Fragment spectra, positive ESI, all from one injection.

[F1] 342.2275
Main peaks (15-100%)	109.101 [C8H13+],137.096 [C9H13O+],152.107 [C9H14NO+],154.122 [C9H16NO+],170.117 [C9H16NO2+],172.133 [C9H18NO2+],280.227 [C17H30NO2+],298.237 [C17H32NO3+],306.206 [C18H28NO3+],342.227 [C18H32NO5+ (precursor)]
Result: The ion is C18H32NO5+. Confidence 0.99. RT 4.9 min.

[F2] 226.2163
Main peaks (15-100%)	125.096 [C8H13O+],226.216 [C14H28NO+ (precursor)]
Other peaks (0-15%)	55.055 [C4H7+],67.054 [C5H7+],81.070 [C6H9+],83.086 [C6H11+],97.101 [C7H13+],107.085 [C8H11+],171.102,189.112
Result: The ion is C14H28NO+. Confidence 0.97. RT 4.9 min.

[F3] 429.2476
Main peaks (15-100%)	69.070 [C5H9+],81.070 [C6H9+],83.086 [C6H11+],97.101 [C7H13+],107.085 [C8H11+],121.101 [C9H13+],125.096 [C8H13O+],139.112 [C9H15O+],189.112 [C9H17O4+],203.127 [C10H19O4+]
Result: The ion is C22H37O8+. Confidence 0.98. RT 4.9 min.

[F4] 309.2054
Main peaks (15-100%)	93.070 [C7H9+],95.086 [C7H11+],99.044,99.080 [C6H11O+],107.086 [C8H11+],121.101 [C9H13+],123.080 [C8H11O+],273.185 [C18H25O2+],291.195 [C18H27O3+],309.204 [C18H29O4+ (precursor)]
Result: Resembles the [M+H]+ spectrum of FA 18:3;O (m/z 295.2268); the precursor differs by +O -H2. Likely C18H28O4, observed as [M+H]+. The link is tentative. RT 5.0 min.

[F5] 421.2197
Main peaks (15-100%)	211.094 [C9H16NaO4+],233.115 [C12H18NaO3+]
Other peaks (0-15%)	81.070 [C6H9+],95.086 [C7H11+],99.044 [C5H7O2+],105.070,107.085 [C8H11+],109.065 [C7H9O+],125.096 [C8H13O+],133.101 [C10H13+]
Result: Likely formula C21H34O7 ([M+Na]+, ion C21H34NaO7+). Confidence 0.93. RT 5.0 min.

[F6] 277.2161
Main peaks (15-100%)	67.055 [C5H7+],79.054 [C6H7+],81.070 [C6H9+],93.070 [C7H9+],95.085 [C7H11+],107.085 [C8H11+],121.101 [C9H13+],135.117 [C10H15+],149.132 [C11H17+],277.216 [C18H29O2+ (precursor)]
Result: The ion is C18H29O2+. Confidence 1.00. RT 5.0 min.

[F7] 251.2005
Main peaks (15-100%)	67.055 [C5H7+],71.049 [C4H7O+],81.070 [C6H9+],93.070 [C7H9+],95.085 [C7H11+],109.101 [C8H13+],121.101 [C9H13+],135.117 [C10H15+],147.117 [C11H15+],251.200 [C16H27O2+ (precursor)]
Result: The ion is C16H27O2+. Likely class: Fatty Acyls. Confidence 1.00. RT 4.9 min.

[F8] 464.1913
Main peaks (15-100%)	89.060 [C4H9O2+],149.023 [C8H5O3+],149.060 [C9H9O2+],193.086 [C11H13O3+]
Other peaks (0-15%)	105.033 [C7H5O+],193.049,237.075,281.102,341.102
Result: Likely formula C23H26O9 ([M+NH4]+, ion C23H30NO9+). Likely class: Benzene and substituted derivatives. Confidence 0.99. RT 4.9 min.
Chance of each structure for C23H26O9 [M+NH4]+: O=C(OCCOCCOC(=O)c1ccccc1C(=O)OCCOCCO)c1ccccc1 (in silico), p=0.23; other, p=0.77

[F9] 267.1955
Main peaks (15-100%)	85.101 [C6H13+],95.085 [C7H11+],99.044 [C5H7O2+],107.086 [C8H11+],113.096 [C7H13O+],145.101 [C11H13+],209.117 [C12H17O3+],231.138,249.148,267.196 [C16H27O3+ (precursor)]
Result: The ion is C16H27O3+. Confidence 0.99. RT 4.9 min.

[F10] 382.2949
Main peaks (15-100%)	70.065 [C4H8N+],182.154 [C11H20NO+],240.159 [C13H22NO3+],382.295 [C22H40NO4+ (precursor)]
Other peaks (0-15%)	81.070 [C6H9+],95.086 [C7H11+],107.085,109.101 [C8H13+],149.060 [C9H9O2+],196.169
Result: The ion is C22H40NO4+. Confidence 0.98. RT 4.9 min.

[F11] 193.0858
Main peaks (15-100%)	105.033 [C7H5O+],133.101,147.117,149.060 [C9H9O2+]
Other peaks (0-15%)	93.070 [C7H9+],105.070 [C8H9+],107.085 [C8H11+],119.085 [C9H11+],149.023 [C8H5O3+],175.111
Result: The ion is C11H13O3+. Confidence 0.99. RT 4.9 min.

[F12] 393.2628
Main peaks (15-100%)	93.070 [C7H9+],99.044 [C5H7O2+],107.085 [C8H11+],109.065 [C7H9O+],123.080 [C8H11O+],125.096 [C8H13O+],127.112 [C8H15O+],163.112 [C11H15O+],205.122 [C13H17O2+],393.265 [C23H37O5+ (precursor)]
Result: The ion is C23H37O5+. Confidence 0.98. RT 4.8 min.

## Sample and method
Source given for the study: environmental samples
Acquired on: Q Exactive
Preparation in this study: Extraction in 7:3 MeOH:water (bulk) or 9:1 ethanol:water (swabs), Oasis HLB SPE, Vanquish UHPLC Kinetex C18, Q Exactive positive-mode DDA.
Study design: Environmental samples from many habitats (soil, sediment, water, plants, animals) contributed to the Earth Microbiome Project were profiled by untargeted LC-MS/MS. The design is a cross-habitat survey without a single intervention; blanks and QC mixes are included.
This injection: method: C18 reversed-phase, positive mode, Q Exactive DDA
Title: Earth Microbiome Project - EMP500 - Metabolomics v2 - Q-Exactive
